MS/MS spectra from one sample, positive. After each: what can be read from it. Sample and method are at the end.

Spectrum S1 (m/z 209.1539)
81.034 (803) <C5H5O+>
84.960 (1591)
87.044 (803) <C4H7O2+>
95.086 (974) <C7H11+>
107.086 (1205) <C8H11+>
121.101 (1436) <C9H13+ (C4H8O2 lost)>
146.030 (1049)
149.097 (1109) <C10H13O+ (C3H8O lost)>
149.133 (1197) <C11H17+ (C2H4O2 lost)>
151.112 (801) <C10H15O+ (C3H6O lost)>
165.128 (10000) <C11H17O+ (C2H4O lost)>
166.131 (1068)
168.077 (1245)
209.154 (5991) <C13H21O2+ (precursor)>
What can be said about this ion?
Ion formula C13H21O2+; adduct and structure open. Elutes at 3.4 min.

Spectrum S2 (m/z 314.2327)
60.081 (1054) <C3H10N+>
85.029 (10000) <C4H5O2+>
86.032 (445)
135.117 (412) <C10H15+>
255.159 (803) <C14H23O4+ (C3H9N lost)>
314.233 (3584) <C17H32NO4+ (precursor)>
Best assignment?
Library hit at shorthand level: CAR 10:1 | C17H32NO4 | [M]+. Belongs to acylcarnitine. Elutes at 3.8 min.

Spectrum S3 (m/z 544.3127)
81.070 (1715) <C6H9+>
85.029 (2717) <C4H5O2+>
141.019 (1941) <C6H5O4+>
144.102 (1704)
155.043 (1859)
159.117 (1884) <C12H15+>
197.081 (2563) <C10H13O4+>
279.211 (1693) <C21H27+>
297.222 (8457) <C21H29O+>
315.232 (10000) <C21H31O2+>
316.236 (2440)
333.242 (1907) <C21H33O3+>
351.253 (1549) <C21H35O4+>
412.285 (2325) <C26H38NO3+>
Which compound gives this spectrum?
Ion formula C27H46NO10+; adduct and structure open. Elutes at 3.7 min.

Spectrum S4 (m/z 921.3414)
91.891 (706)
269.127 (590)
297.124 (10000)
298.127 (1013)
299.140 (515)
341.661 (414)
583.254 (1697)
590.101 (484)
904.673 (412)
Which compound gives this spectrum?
Unassigned. Elutes at 3.7 min.

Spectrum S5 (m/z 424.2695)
60.081 (3333) <C3H10N+>
81.070 (2406) <C6H9+>
85.029 (10000) <C4H5O2+>
93.070 (1736) <C7H9+>
105.070 (1960) <C8H9+>
119.086 (1907) <C9H11+>
121.101 (1998) <C9H13+>
149.096 (1560) <C10H13O+>
169.101 (2537) <C13H13+>
211.148 (1777) <C16H19+>
351.232 (6963)
352.236 (4143)
369.243 (2979)
424.269 (5425) <C23H38NO6+ (precursor)>
What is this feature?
[M+H]+ of CAR 16:4;O2, C23H37NO6 (rule-based lipid annotation). Elutes at 3.8 min.

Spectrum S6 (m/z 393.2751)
70.065 (10000) <C4H8N+>
72.081 (2432) <C4H10N+>
87.092 (3494) <C4H11N2+>
88.076 (2788) <C4H10NO+>
93.070 (1888) <C7H9+>
107.086 (1372) <C8H11+>
121.101 (1208) <C9H13+>
149.024 (3174) <C8H5O3+>
150.027 (2502)
243.175 (1211) <C17H23O+>
328.228 (1666) <C21H30NO2+ (CH7NO2 lost)>
357.254 (3047) <C22H33N2O2+ (2 H2O lost)>
375.265 (3794) <C22H35N2O3+ (H2O lost)>
393.275 (3694) <C22H37N2O4+ (precursor)>
What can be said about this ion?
Likely formula C22H36N2O4 ([M+H]+, ion C22H37N2O4+). Elutes at 3.7 min.

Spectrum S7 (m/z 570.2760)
69.034 (1791) <C4H5O+>
85.029 (10000) <C4H5O2+>
89.060 (1266) <C4H9O2+>
97.029 (8047) <C5H5O2+>
127.039 (6948) <C6H7O3+>
133.101 (2764) <C10H13+>
145.050 (4697) <C6H9O4+>
147.117 (3928) <C11H15+>
162.113 (2119) <C7H16NO3+>
175.112 (1648) <C12H15O+>
193.123 (5825) <C12H17O2+>
211.133 (2896) <C12H19O3+>
229.143 (1595) <C12H21O4+>
373.185 (2654) <C18H29O8+>
Which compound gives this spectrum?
Ion formula C24H44NO14+; adduct and structure open. Elutes at 3.6 min.

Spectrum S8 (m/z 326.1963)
60.081 (931) <C3H10N+>
81.070 (1152) <C6H9+>
85.029 (10000) <C4H5O2+>
91.891 (1013)
99.081 (1097) <C6H11O+>
145.101 (872) <C11H13+>
165.091 (1213) <C10H13O2+>
167.082 (2637)
179.107 (701) <C11H15O2+>
183.102 (6870) <C10H15O3+>
267.123 (1946) <C14H19O5+ (C3H9N lost)>
273.185 (1207)
291.196 (5215)
326.196 (3745) <C17H28NO5+ (precursor)>
What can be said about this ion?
Fragments are those of a acylcarnitine. Mass fits CAR 10:3;O, C17H27NO5, as [M+H]+. Elutes at 3.6 min.

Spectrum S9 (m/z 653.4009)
70.065 (1014) <C4H8N+>
84.044 (959) <C4H6NO+>
87.044 (1271) <C4H7O2+>
89.060 (3120)
91.892 (1157)
126.055 (4790) <C6H8NO2+>
133.086 (889)
138.055 (7051) <C7H8NO2+>
139.059 (1045)
144.066 (1069) <C6H10NO3+>
168.066 (2532) <C8H10NO3+>
186.077 (2476) <C8H12NO4+>
204.087 (10000) <C8H14NO5+>
345.217 (3325) <C20H29N2O3+>
What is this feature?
Likely formula C34H56N2O10 ([M+H]+, ion C34H57N2O10+). Likely class: Steroids and steroid derivatives. Elutes at 3.5 min.
Ranked candidates for C34H56N2O10 [M+H]+: 0.30 CC(=O)NC1C(OC2CC3CC(O)CCC3(C)C3CCC4(C)C(C(C)CCC(=O)NCC(=O)O)CCC4C23)OC(CO)C(O)C1O; 0.20 CC(=O)NC1C(OC2CCC3(C)C(C2)CC(O)C2C3CCC3(C)C(C(C)CCC(=O)NCC(=O)O)CCC23)OC(CO)C(O)C1O; 0.50 none of these

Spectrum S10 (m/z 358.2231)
60.081 (2568) <C3H10N+>
81.070 (1846) <C6H9+>
85.029 (7495) <C4H5O2+>
86.097 (6899) <C5H12N+>
89.060 (4348) <C4H9O2+>
116.071 (1833) <C5H10NO2+>
121.101 (1697) <C9H13+>
133.086 (2048) <C6H13O3+>
133.102 (5962) <C10H13+>
151.112 (3904) <C10H15O+>
179.107 (4001) <C11H15O2+>
199.181 (2328)
231.076 (1796)
358.223 (10000) <C18H32NO6+ (precursor)>
Best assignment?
Fragments are those of a acylcarnitine. Mass fits CAR 11:2;O2, C18H31NO6, as [M+H]+. Elutes at 3.0 min.

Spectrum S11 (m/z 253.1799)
81.070 (1571) <C6H9+>
85.029 (1199) <C4H5O2+>
95.086 (942) <C7H11+>
111.081 (1841) <C7H11O+>
121.101 (946) <C9H13+>
147.117 (963) <C11H15+>
165.091 (1064) <C10H13O2+ (C5H12O lost)>
177.128 (8125) <C12H17O+ (C3H8O2 lost)>
178.131 (1124)
205.159 (901) <C14H21O+ (CH4O2 lost)>
217.159 (1443) <C15H21O+ (2 H2O lost)>
235.169 (10000) <C15H23O2+ (H2O lost)>
236.173 (1796)
253.180 (2817) <C15H25O3+ (precursor)>
What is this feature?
Ion formula C15H25O3+; adduct and structure open. Elutes at 2.9 min.

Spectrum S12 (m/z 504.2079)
153.055 (626) <C8H9O3+>
185.081 (455) <C9H13O4+>
197.081 (10000) <C10H13O4+>
198.085 (1022)
261.112 (530) <C15H17O4+>
293.139 (2822) <C16H21O5+>
294.142 (510)
Best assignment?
Likely formula C22H30O12 ([M+NH4]+, ion C22H34NO12+). Elutes at 3.1 min.

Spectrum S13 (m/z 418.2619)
67.055 (1974) <C5H7+>
69.070 (2036) <C5H9+>
81.070 (1812) <C6H9+>
83.086 (1194) <C6H11+>
85.029 (1614) <C4H5O2+>
95.086 (3108) <C7H11+>
109.101 (5142) <C8H13+>
119.086 (1211) <C9H11+>
122.027 (6616) <C3H8NO2S+>
155.107 (6055) <C9H15O2+>
161.133 (1542) <C12H17+>
173.118 (10000) <C9H17O3+>
179.143 (1899) <C12H19O+>
320.110 (2727)
What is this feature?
Likely formula C21H39NO5S ([M+H]+, ion C21H40NO5S+). Likely class: Fatty Acyls. Elutes at 3.9 min.

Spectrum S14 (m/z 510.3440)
74.060 (2654)
102.055 (3418) <C4H8NO2+>
120.066 (10000) <C4H10NO3+>
177.091 (1401)
189.128 (1593)
209.133 (2336) <C16H17+>
227.143 (1315) <C16H19O+>
299.201 (1298)
319.242 (3271)
337.253 (6001)
338.256 (2153)
413.266 (1426)
456.311 (4639) <C28H42NO4+ (3 H2O lost)>
457.314 (1603)
Best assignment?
C28H47NO7, [M+H]+: Thr-CA or an isomer (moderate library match). CC(O)C(NC(=O)CCC(C)C1CCC2C3C(O)CC4CC(O)CCC4(C)C3CC(O)C12C)C(=O)O Alternative with the same formula: Thr-bMCA (CC(O)C(NC(=O)CCC(C)C1CCC2C3C(O)C(O)C4CC(O)CCC4(C)C3CCC12C)C(=O)O). Elutes at 3.9 min.

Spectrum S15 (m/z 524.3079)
67.055 (1997) <C5H7+>
81.070 (2418) <C6H9+>
133.101 (1335) <C10H13+>
135.117 (1544) <C10H15+>
141.018 (1360) <C6H5O4+>
149.133 (3293) <C11H17+>
151.112 (1710) <C10H15O+>
155.107 (1292) <C9H15O2+>
159.117 (1735) <C12H15+>
173.118 (1333) <C9H17O3+>
195.138 (10000) <C12H19O2+>
213.149 (4307) <C12H21O3+>
277.216 (2871) <C18H29O2+>
295.227 (2115) <C18H31O3+>
Best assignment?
Likely formula C24H42O11 ([M+NH4]+, ion C24H46NO11+). Elutes at 3.6 min.

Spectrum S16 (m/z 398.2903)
60.081 (3752) <C3H10N+>
69.070 (1489) <C5H9+>
81.070 (2600) <C6H9+>
85.029 (10000) <C4H5O2+>
93.070 (1482) <C7H9+>
95.086 (2974) <C7H11+>
105.070 (1257) <C8H9+>
107.086 (1556) <C8H11+>
109.101 (2942) <C8H13+>
121.101 (2578) <C9H13+>
153.128 (1248) <C10H17O+>
161.132 (1533) <C12H17+>
380.280 (2917) <C22H38NO4+ (H2O lost)>
398.290 (8784) <C22H40NO5+ (precursor)>
What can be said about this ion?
Level 3: CAR 15:2;O | C22H39NO5 | [M+H]+. Only the carbons, unsaturation and extra oxygens of the chain are known. Elutes at 3.6 min.

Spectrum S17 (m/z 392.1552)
57.070 (714) <C4H9+>
71.086 (676) <C5H11+>
89.060 (573) <C4H9O2+>
107.086 (752) <C8H11+>
120.081 (721)
135.081 (848) <C9H11O+>
149.024 (5122) <C8H5O3+>
150.027 (869)
163.075 (10000) <C10H11O2+>
164.079 (720)
181.086 (5024) <C10H13O3+>
182.090 (585)
199.097 (1037) <C10H15O4+>
235.108 (881)
Which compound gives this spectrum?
Likely formula C16H22O10 ([M+NH4]+, ion C16H26NO10+). Elutes at 2.8 min.
Ranked candidates for C16H22O10 [M+NH4]+: 0.13 CC(=CC1C(C(=O)OC2OC(C(=O)O)C(O)C(O)C2O)C1(C)C)C(=O)O; 0.87 none of these

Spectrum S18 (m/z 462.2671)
81.070 (3125) <C6H9+>
95.086 (1799) <C7H11+>
107.086 (1763) <C8H11+>
126.022 (10000) <C2H8NO3S+>
133.101 (3643) <C10H13+>
145.101 (1566) <C11H13+>
159.117 (2698) <C12H15+>
161.132 (2034) <C12H17+>
199.149 (3167) <C15H19+>
208.064 (2397) <C7H14NO4S+>
213.164 (1738) <C16H21+>
319.241 (2107)
337.253 (2664) <C24H33O+>
462.269 (1836) <C26H40NO4S+ (precursor)>
Identity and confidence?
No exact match. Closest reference: (((7a,12b)-7,12-dihydroxy-24-oxocholan-24-yl)amino)ethanesulfonic acid, CC(CCC(=O)NCCS(=O)(=O)O)C1CCC2C3C(O)CC4CCCCC4(C)C3CC(O)C12C ([M+H-2H2O]+ 464.2829), shifted by -2.0157 (-H2). (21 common, 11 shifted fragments) Ion formula C26H40NO4S+. The formula is firmer than the structure. Elutes at 3.7 min.

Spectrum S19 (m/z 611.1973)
57.034 (401) <C3H5O+>
71.049 (3806) <C4H7O+>
85.029 (4099) <C4H5O2+>
129.055 (1218) <C6H9O3+>
153.018 (2098) <C7H5O4+>
171.029 (406)
177.055 (1715) <C10H9O3+>
179.034 (545) <C9H7O4+>
195.029 (1035) <C9H7O5+>
219.029 (444) <C11H7O5+>
245.045 (412) <C13H9O5+>
263.055 (800) <C13H11O6+>
303.087 (10000) <C16H15O6+>
304.090 (1599)
Annotation?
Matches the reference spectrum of Hesperidin. Formula C28H34O15, ion [M+H]+, structure COc1ccc(C2CC(=O)c3c(O)cc(OC4OC(COC5OC(C)C(O)C(O)C5O)C(O)C(O)C4O)cc3O2)cc1O. The isomer Neohesperidin (COc1ccc(C2CC(=O)c3c(O)cc(OC4OC(CO)C(O)C(O)C4OC4OC(C)C(O)C(O)C4O)cc3O2)cc1O) fits about as well. (Flavonoids). Elutes at 3.0 min.

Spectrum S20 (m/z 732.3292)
69.034 (1740) <C4H5O+>
85.029 (10000) <C4H5O2+>
97.028 (5864) <C5H5O2+>
99.044 (1090) <C5H7O2+>
127.039 (5039) <C6H7O3+>
133.102 (3164) <C10H13+>
145.050 (5200) <C6H9O4+>
147.117 (5576) <C11H15+>
165.128 (1826) <C11H17O+>
193.123 (9487) <C12H17O2+>
194.126 (1176)
211.133 (7334) <C12H19O3+>
229.143 (5488) <C12H21O4+>
373.186 (1963) <C18H29O8+>
Best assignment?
Likely formula C30H50O19 ([M+NH4]+, ion C30H54NO19+). Elutes at 3.4 min.

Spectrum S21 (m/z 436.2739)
67.055 (3208) <C5H7+>
69.070 (2500) <C5H9+>
81.070 (5020) <C6H9+>
88.039 (2111) <C3H6NO2+>
93.070 (1763) <C7H9+>
95.086 (5103) <C7H11+>
109.102 (3293) <C8H13+>
122.027 (5171) <C3H8NO2S+>
123.117 (2913) <C9H15+>
135.117 (2142) <C10H15+>
147.117 (1519) <C11H15+>
279.232 (10000) <C18H31O2+>
280.236 (1804)
297.243 (1539) <C18H33O3+>
Which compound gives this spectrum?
Likely formula C21H41NO6S ([M+H]+, ion C21H42NO6S+). Likely class: Fatty Acyls. Elutes at 3.7 min.

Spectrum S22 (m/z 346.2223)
85.029 (5522) <C4H5O2+>
137.060 (1388) <C8H9O2+>
138.092 (3806) <C8H12NO+>
139.112 (1925) <C9H15O+>
149.071 (4673)
150.092 (3049) <C9H12NO+>
152.071 (1512) <C8H10NO2+>
180.048 (3506)
198.059 (2869)
203.128 (2893) <C10H19O4+>
328.112 (10000)
329.115 (1819)
330.124 (1165)
346.223 (6338) <C17H32NO6+ (precursor)>
Annotation?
acylcarnitine; CAR 10:1;O2; C17H31NO6; [M+H]+. Elutes at 3.0 min.

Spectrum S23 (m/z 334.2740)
58.066 (1366) <C3H8N+>
81.070 (781) <C6H9+>
85.029 (774) <C4H5O2+>
90.977 (610)
91.054 (3523) <C7H7+>
95.085 (872) <C7H11+>
97.065 (1276) <C6H9O+>
101.060 (1163) <C5H9O2+>
141.091 (575) <C8H13O2+>
145.102 (583) <C11H13+>
209.096 (628)
242.211 (1848) <C14H28NO2+ (C7H8 lost)>
298.925 (559)
334.274 (10000) <C21H36NO2+ (precursor)>
What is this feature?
Ion formula C21H36NO2+; adduct and structure open. Elutes at 3.9 min.
Ranked candidates for C21H32O2 [M+NH4]+: 0.07 Calusterone, CC1CC2=CC(=O)CCC2(C)C2CCC3(C)C(CCC3(C)O)C12; 0.05 20-hydroxypregn-4-en-3-one, CC(O)C1CCC2C3CCC4=CC(=O)CCC4(C)C3CCC12C; 0.04 pregnenolone, CC(=O)C1CCC2C3CC=C4CC(O)CCC4(C)C3CCC12C; 0.84 none of these

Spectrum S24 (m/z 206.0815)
84.960 (1826)
118.065 (7666) <C8H8N+ (C3H4O3 lost)>
125.987 (663)
130.065 (5537) <C9H8N+ indolylmethyl (quinolinium)>
132.081 (1794) <C9H10N+ (C2H2O3 lost)>
144.081 (1479) <C10H10N+ (CH2O3 lost)>
146.060 (6665) <C9H8NO+ (C2H4O2 lost)>
160.076 (9204) <C10H10NO+ (CH2O2 lost)>
161.079 (1130)
170.060 (3296) <C11H8NO+ (2 H2O lost)>
175.039 (618)
188.071 (10000) <C11H10NO2+ (H2O lost)>
189.075 (1083)
206.082 (5137) <C11H12NO3+ (precursor)>
Identity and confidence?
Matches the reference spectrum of Indolelactic acid. Formula C11H11NO3, ion [M+H]+, structure O=C(O)C(O)Cc1c[nH]c2ccccc12. Compound class: Organoheterocyclic compounds / Indoles and derivatives. Elutes at 2.8 min.

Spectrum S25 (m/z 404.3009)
60.081 (2080) <C3H10N+>
67.055 (1548) <C5H7+>
81.070 (3999) <C6H9+>
85.029 (8555) <C4H5O2+>
95.086 (3296) <C7H11+>
109.101 (2590) <C8H13+>
121.101 (1420) <C9H13+>
123.117 (1653) <C9H15+>
189.164 (1926) <C14H21+>
197.191 (1343) <C13H25O+>
207.175 (1475) <C14H23O+>
255.159 (1804)
351.232 (1439)
404.301 (10000) <C21H42NO6+ (precursor)>
Which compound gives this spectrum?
Lipid: CAR 14:0;O2 (C21H41NO6, [M+H]+). Only the carbons, unsaturation and extra oxygens of the chain are known. Elutes at 3.7 min.

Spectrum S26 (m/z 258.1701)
70.065 (4082) <C4H8N+>
86.097 (956)
97.101 (956) <C7H13+>
116.071 (10000) <C5H10NO2+>
117.074 (487)
125.097 (508) <C8H13O+>
240.160 (1721) <C13H22NO3+ (H2O lost)>
258.170 (2151) <C13H24NO4+ (precursor)>
Best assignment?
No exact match. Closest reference: 3-hydroxylauroyl proline, CCCCCCCCCC(O)CC(=O)N1CCCC1C(=O)O ([M+H]+ 314.2326), shifted by -56.0626 (-C4H8). (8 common, 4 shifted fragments) That gives C13H23NO4 ([M+H]+). Likely change: C4H8 fewer (shorter chain). Treat the relationship as a lead only. Elutes at 2.9 min.

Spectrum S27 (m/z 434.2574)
67.055 (3467) <C5H7+>
81.070 (5996) <C6H9+>
93.070 (4043) <C7H9+>
95.086 (4995) <C7H11+>
105.034 (5356) <C7H5O+>
107.086 (2808) <C8H11+>
109.101 (4285) <C8H13+>
121.101 (3540) <C9H13+>
122.027 (10000) <C3H8NO2S+>
149.133 (2922) <C11H17+>
204.106 (5601) <C9H18NO2S+>
277.216 (8848) <C18H29O2+>
295.227 (2837) <C18H31O3+>
398.236 (5591) <C21H36NO4S+ (2 H2O lost)>
What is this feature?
Likely formula C21H39NO6S ([M+H]+, ion C21H40NO6S+). Elutes at 3.6 min.

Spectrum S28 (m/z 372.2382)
60.081 (2382) <C3H10N+>
81.070 (749) <C6H9+>
85.029 (6421) <C4H5O2+>
97.065 (729) <C6H9O+>
119.086 (743) <C9H11+>
133.102 (1004) <C10H13+>
144.102 (897) <C7H14NO2+>
147.117 (4385) <C11H15+>
157.101 (1897) <C12H13+>
165.128 (1137) <C11H17O+>
175.112 (3560) <C12H15O+>
193.123 (3586) <C12H17O2+>
295.154 (954) <C16H23O5+ (C3H11NO lost)>
372.238 (10000) <C19H34NO6+ (precursor)>
Annotation?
acylcarnitine; CAR 12:2;O2; C19H33NO6; [M+H]+. Elutes at 3.3 min.

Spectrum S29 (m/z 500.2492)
85.029 (541) <C4H5O2+>
141.019 (1735) <C6H5O4+>
151.076 (10000) <C9H11O2+>
152.079 (796)
163.075 (2059) <C10H11O2+>
175.076 (1261) <C11H11O2+>
177.092 (401) <C11H13O2+>
191.107 (3477) <C12H15O2+>
192.110 (428)
271.169 (1062) <C18H23O2+>
289.180 (6978) <C18H25O3+>
290.183 (1455)
291.086 (586)
307.190 (1138) <C18H27O4+>
Best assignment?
Likely formula C24H34O10 ([M+NH4]+, ion C24H38NO10+). Elutes at 3.8 min.

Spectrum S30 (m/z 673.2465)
70.065 (959)
86.097 (589)
87.044 (704) <C4H7O2+>
89.060 (1464) <C4H9O2+>
91.891 (531)
111.044 (407) <C6H7O2+>
133.086 (1025) <C6H13O3+>
155.071 (514) <C8H11O3+>
203.053 (10000) <C6H12NaO6+>
204.056 (674)
213.124 (640)
493.181 (403)
673.248 (520) <C32H42NaO14+ (precursor)>
What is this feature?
Likely formula C32H42O14 ([M+Na]+, ion C32H42NaO14+). This ion alone may not settle the call. Elutes at 2.8 min.

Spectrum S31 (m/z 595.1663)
57.034 (574) <C3H5O+>
71.049 (4907) <C4H7O+>
85.029 (5454) <C4H5O2+>
129.055 (1415) <C6H9O3+>
153.018 (2864) <C7H5O4+>
161.060 (1205) <C10H9O2+>
171.029 (793) <C7H7O5+>
195.029 (1166) <C9H7O5+>
219.029 (429) <C11H7O5+>
263.055 (1080) <C13H11O6+>
287.091 (10000) <C16H15O5+>
288.095 (1683)
Annotation?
Ion formula C27H31O15+; adduct and structure open. Likely class: Flavonoids. Elutes at 3.4 min.

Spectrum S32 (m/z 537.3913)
81.070 (1247) <C6H9+>
84.081 (10000) <C5H10N+>
119.086 (1519) <C9H11+>
129.103 (8184) <C6H13N2O+>
130.087 (7061) <C6H12NO2+>
147.113 (5693) <C6H15N2O2+>
148.004 (4597)
201.047 (2839)
209.133 (1556) <C16H17+>
227.144 (1176) <C16H19O+>
319.242 (1357)
337.253 (2649)
483.359 (1846) <C30H47N2O3+ (3 H2O lost)>
537.392 (7065) <C30H53N2O6+ (precursor)>
Best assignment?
C30H52N2O6, [M+H]+: Lys-CA or an isomer (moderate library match). CC(CCC(=O)NC(CCCCN)C(=O)O)C1CCC2C3C(O)CC4CC(O)CCC4(C)C3CC(O)C12C Could also be Lys-bMCA (CC(CCC(=O)NC(CCCCN)C(=O)O)C1CCC2C3C(O)C(O)C4CC(O)CCC4(C)C3CCC12C). Elutes at 3.5 min.

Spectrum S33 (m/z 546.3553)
85.029 (1205)
110.071 (6738) <C5H8N3+>
156.077 (10000) <C6H10N3O2+>
157.080 (508)
159.117 (464) <C12H15+>
205.159 (422)
337.253 (638) <C24H33O+>
510.333 (440)
528.344 (535)
546.355 (1880) <C30H48N3O6+ (precursor)>
Which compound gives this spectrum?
Tentative: His-CA (C30H47N3O6, [M+H]+), CC(CCC(=O)NC(Cc1c[nH]cn1)C(=O)O)C1CCC2C3C(O)CC4CC(O)CCC4(C)C3CC(O)C12C, or a close isomer. Ambiguous: His-bMCA (CC(CCC(=O)NC(Cc1c[nH]cn1)C(=O)O)C1CCC2C3C(O)C(O)C4CC(O)CCC4(C)C3CCC12C) fits too. Elutes at 3.5 min.

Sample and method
Sample origin: Homo sapiens
Acquired on: Q Exactive
Study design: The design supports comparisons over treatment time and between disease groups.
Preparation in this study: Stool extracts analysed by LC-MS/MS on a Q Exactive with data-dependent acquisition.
Clinical group: Crohn's disease
Time: week 14
Material: feces
Project: Untargeted Metabolomics Samples UCSD
